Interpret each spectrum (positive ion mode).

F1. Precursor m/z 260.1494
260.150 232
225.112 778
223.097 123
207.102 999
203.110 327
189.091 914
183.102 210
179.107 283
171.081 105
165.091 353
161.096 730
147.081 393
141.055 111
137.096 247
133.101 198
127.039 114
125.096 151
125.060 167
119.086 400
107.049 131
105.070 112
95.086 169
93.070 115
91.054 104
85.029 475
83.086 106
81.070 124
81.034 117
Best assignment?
Lipid: CAR 5:1;O (C12H21NO5, [M+H]+). Elutes at 167 s.
Peak formulas, by exact mass: 81.034: C5H5O+; 81.070: C6H9+; 83.086: C6H11+; 85.029: C4H5O2+; 91.054: C7H7+; 93.070: C7H9+; 95.086: C7H11+; 105.070: C8H9+; 107.049: C7H7O+; 119.086: C9H11+; 125.060: C7H9O2+; 125.096: C8H13O+; 127.039: C6H7O3+; 133.101: C10H13+; 137.096: C9H13O+; 141.055: C7H9O3+; 147.081: C10H11O+; 161.096: C11H13O+; 165.091: C10H13O2+; 171.081: C12H11O+; 179.107: C11H15O2+; 183.102: C10H15O3+; 189.091: C12H13O2+; 207.102: C12H15O3+; 225.112: C12H17O4+; 260.150: precursor

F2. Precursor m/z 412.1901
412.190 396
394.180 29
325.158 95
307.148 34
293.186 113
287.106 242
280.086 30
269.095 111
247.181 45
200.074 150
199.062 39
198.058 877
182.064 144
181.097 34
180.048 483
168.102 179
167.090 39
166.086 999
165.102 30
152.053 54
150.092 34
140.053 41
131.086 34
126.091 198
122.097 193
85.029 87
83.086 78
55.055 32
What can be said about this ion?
Ion formula C19H30N3O5S+; adduct and structure open. (p = 0.93). Elutes at 170 s.
Peak formulas, by exact mass: 83.086: C6H11+; 85.029: C4H5O2+; 122.097: C8H12N+; 126.091: C7H12NO+; 140.053: C7H10NS+; 152.053: C8H10NS+; 166.086: C9H12NO2+; 168.102: C9H14NO2+; 180.048: C9H10NOS+; 182.064: C9H12NOS+; 198.058: C9H12NO2S+; 200.074: C9H14NO2S+; 247.181: C15H23N2O+; 269.095: C12H17N2O3S+; 287.106: C12H19N2O4S+; 293.186: C16H25N2O3+; 325.158: C16H25N2O3S+; 412.190: precursor

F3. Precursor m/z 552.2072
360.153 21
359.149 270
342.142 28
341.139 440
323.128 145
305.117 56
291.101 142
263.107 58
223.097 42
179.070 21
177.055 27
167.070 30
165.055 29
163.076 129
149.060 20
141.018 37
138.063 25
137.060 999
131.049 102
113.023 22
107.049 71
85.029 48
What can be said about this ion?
Ion C26H34NO12+, likely [M+NH4]+ of C26H30O12; structure open. Likely class: Lignan glycosides. (p = 0.97). Elutes at 173 s.
Peak formulas, by exact mass: 85.029: C4H5O2+; 107.049: C7H7O+; 131.049: C9H7O+; 137.060: C8H9O2+; 163.076: C10H11O2+; 223.097: C12H15O4+; 263.107: C18H15O2+; 291.101: C19H15O3+; 323.128: C20H19O4+; 341.139: C20H21O5+; 359.149: C20H23O6+

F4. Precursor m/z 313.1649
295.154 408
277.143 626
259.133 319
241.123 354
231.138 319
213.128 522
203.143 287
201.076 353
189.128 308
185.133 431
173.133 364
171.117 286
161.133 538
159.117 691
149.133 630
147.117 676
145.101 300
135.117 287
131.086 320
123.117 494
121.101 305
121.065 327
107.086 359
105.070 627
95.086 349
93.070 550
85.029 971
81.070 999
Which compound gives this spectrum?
Tentative composition C16H25O6+. (p = 0.79). Elutes at 174 s.
Peak formulas, by exact mass: 81.070: C6H9+; 85.029: C4H5O2+; 93.070: C7H9+; 95.086: C7H11+; 105.070: C8H9+; 107.086: C8H11+; 121.065: C8H9O+; 121.101: C9H13+; 123.117: C9H15+; 131.086: C10H11+; 135.117: C10H15+; 145.101: C11H13+; 147.117: C11H15+; 149.133: C11H17+; 159.117: C12H15+; 161.133: C12H17+; 171.117: C13H15+; 173.133: C13H17+; 185.133: C14H17+; 189.128: C13H17O+; 201.076: C9H13O5+; 203.143: C14H19O+; 213.128: C15H17O+; 231.138: C15H19O2+; 241.123: C16H17O2+; 259.133: C16H19O3+; 277.143: C16H21O4+; 295.154: C16H23O5+

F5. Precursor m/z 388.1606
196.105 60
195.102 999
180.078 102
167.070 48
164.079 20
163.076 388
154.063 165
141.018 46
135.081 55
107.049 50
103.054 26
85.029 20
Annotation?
Ion C17H26NO9+, likely [M+NH4]+ of C17H22O9; structure open. Likely class: Organooxygen compounds. (p = 1.00). Elutes at 175 s.
Ranked candidates for C17H22O9 [M+NH4]+: C=CCc1cc(OC)c(OC2OC(C(=O)O)C(O)C(O)C2O)c(OC)c1 (in silico) 0.16; C=CCc1cc(OC)c(OC)c(OC2OC(C(=O)O)C(O)C(O)C2O)c1 (in silico) 0.04; not listed 0.80
Peak formulas, by exact mass: 107.049: C7H7O+; 135.081: C9H11O+; 141.018: C6H5O4+; 154.063: C8H10O3+•; 163.076: C10H11O2+; 167.070: C9H11O3+; 180.078: C10H12O3+•; 195.102: C11H15O3+

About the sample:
Species: Homo sapiens
Instrument: Q Exactive
Study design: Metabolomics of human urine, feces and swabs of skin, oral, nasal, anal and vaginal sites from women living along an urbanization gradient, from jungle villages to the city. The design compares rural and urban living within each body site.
Sample: extract: methanol; clinical group: healthy; material: urine; method: C18 positive ESI, Q Exactive
Project: Amerindians UrbanizationGradient
MassIVE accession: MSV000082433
